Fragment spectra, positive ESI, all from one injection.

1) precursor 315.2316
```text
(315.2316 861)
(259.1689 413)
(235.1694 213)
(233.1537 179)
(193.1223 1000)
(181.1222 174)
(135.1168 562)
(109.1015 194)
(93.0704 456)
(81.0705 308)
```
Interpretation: Ion C21H31O2+, likely [M+H]+ of C21H30O2; structure open. Confidence 0.95. Eluted at 29.3 min.
Possible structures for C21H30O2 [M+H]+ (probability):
21% delta9-Tetrahydrocannabinol, CCCCCc1cc(O)c2c(c1)OC(C)(C)C1CCC(C)=CC21
19% Cannabidiol, C=C(C)C1CCC(C)=CC1c1c(O)cc(CCCCC)cc1O
4% Isotetrahydrocannabinol, C=C(C)C1CCC2(C)CC1c1c(O)cc(CCCCC)cc1O2
4% C=C(C)C1CCC=C(C)C1c1c(O)cc(CCCCC)cc1O
4% CC=CC1CCC(C)=CC1c1c(O)cc(CCCCC)cc1O
48% none of these

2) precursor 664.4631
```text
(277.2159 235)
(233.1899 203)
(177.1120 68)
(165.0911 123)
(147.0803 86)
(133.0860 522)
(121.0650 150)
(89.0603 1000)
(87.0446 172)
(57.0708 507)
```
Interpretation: Ion C34H66NO11+, likely [M+NH4]+ of C34H62O11; structure open. Confidence 0.98. Eluted at 29.3 min.
Possible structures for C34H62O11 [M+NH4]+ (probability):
48% Oxtoxynol-10, CC(C)(C)CC(C)(C)c1ccc(OCCOCCOCCOCCOCCOCCOCCOCCOCCOCCO)cc1
10% CCCCCCCCc1ccc(OCCOCCOCCOCCOCCOCCOCCOCCOCCOCCO)cc1
42% none of these

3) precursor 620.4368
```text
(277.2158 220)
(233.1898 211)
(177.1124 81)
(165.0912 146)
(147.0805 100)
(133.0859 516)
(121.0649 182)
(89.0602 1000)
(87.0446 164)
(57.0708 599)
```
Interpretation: Ion C32H62NO10+, likely [M+NH4]+ of C32H58O10; structure open. Confidence 0.98. Eluted at 29.3 min.
Possible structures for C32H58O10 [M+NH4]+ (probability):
48% Igepal CA, CC(C)(C)CC(C)(C)c1ccc(OCCOCCOCCOCCOCCOCCOCCOCCOCCO)cc1
10% CCCCCCCCc1ccc(OCCOCCOCCOCCOCCOCCOCCOCCOCCO)cc1
42% none of these

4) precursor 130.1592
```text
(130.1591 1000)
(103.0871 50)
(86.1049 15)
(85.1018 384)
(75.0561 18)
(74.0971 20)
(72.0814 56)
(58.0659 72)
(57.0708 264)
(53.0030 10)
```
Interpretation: Ion formula C8H20N+; adduct and structure open. Class: Organonitrogen compounds. Confidence 0.97. Eluted at 29.3 min.

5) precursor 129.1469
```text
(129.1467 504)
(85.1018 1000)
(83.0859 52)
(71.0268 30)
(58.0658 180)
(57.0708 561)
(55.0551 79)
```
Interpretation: No annotation. Eluted at 29.3 min.

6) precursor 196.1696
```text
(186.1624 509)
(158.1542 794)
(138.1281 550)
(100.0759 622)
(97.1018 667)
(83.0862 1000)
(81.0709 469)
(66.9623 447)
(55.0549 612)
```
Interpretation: Ion formula C12H22NO+; adduct and structure open. Confidence 0.99. Eluted at 29.3 min.

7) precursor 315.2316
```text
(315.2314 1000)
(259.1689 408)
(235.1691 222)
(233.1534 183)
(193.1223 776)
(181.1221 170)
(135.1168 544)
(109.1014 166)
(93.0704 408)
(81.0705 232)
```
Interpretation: Ion C21H31O2+, likely [M+H]+ of C21H30O2; structure open. Confidence 0.95. Eluted at 29.3 min.
Possible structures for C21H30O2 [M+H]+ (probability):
21% delta9-Tetrahydrocannabinol, CCCCCc1cc(O)c2c(c1)OC(C)(C)C1CCC(C)=CC21
19% Cannabidiol, C=C(C)C1CCC(C)=CC1c1c(O)cc(CCCCC)cc1O
4% Isotetrahydrocannabinol, C=C(C)C1CCC2(C)CC1c1c(O)cc(CCCCC)cc1O2
4% C=C(C)C1CCC=C(C)C1c1c(O)cc(CCCCC)cc1O
4% CC=CC1CCC(C)=CC1c1c(O)cc(CCCCC)cc1O
48% none of these

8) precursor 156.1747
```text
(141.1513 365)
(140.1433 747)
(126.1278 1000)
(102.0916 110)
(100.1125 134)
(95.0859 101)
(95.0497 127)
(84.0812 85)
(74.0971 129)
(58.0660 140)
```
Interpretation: Ion formula C10H22N+; adduct and structure open. Confidence 0.99. Eluted at 29.3 min.

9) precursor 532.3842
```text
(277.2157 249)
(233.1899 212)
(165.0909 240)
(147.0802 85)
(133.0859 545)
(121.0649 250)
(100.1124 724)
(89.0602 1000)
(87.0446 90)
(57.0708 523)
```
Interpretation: Ion formula C28H54NO8+; adduct and structure open. Class: Benzene and substituted derivatives. Confidence 1.00. Eluted at 29.3 min.

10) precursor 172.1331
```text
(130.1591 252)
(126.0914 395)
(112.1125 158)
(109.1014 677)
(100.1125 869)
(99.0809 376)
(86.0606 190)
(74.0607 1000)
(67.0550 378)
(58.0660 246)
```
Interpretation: Ion formula C9H18NO2+; adduct and structure open. Confidence 1.00. Eluted at 29.4 min.

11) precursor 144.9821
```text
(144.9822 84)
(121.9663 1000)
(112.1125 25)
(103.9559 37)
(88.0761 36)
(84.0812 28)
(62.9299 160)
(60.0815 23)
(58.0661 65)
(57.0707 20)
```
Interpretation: Not annotated. Eluted at 29.4 min.

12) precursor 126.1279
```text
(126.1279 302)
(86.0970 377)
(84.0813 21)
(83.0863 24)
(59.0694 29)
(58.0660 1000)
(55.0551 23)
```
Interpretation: Ion formula C8H16N+; adduct and structure open. Possibly formed in the source. Confidence 0.97. Eluted at 29.4 min.

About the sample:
Organism listed for the study: Water
Preparation in this study: Passive sampler HLB disks freeze-dried, spiked with isotope-labelled standards, extracted with acetone, exchanged to methanol; reversed-phase LC-HRMS, pre-defined or in-house method.
Sample: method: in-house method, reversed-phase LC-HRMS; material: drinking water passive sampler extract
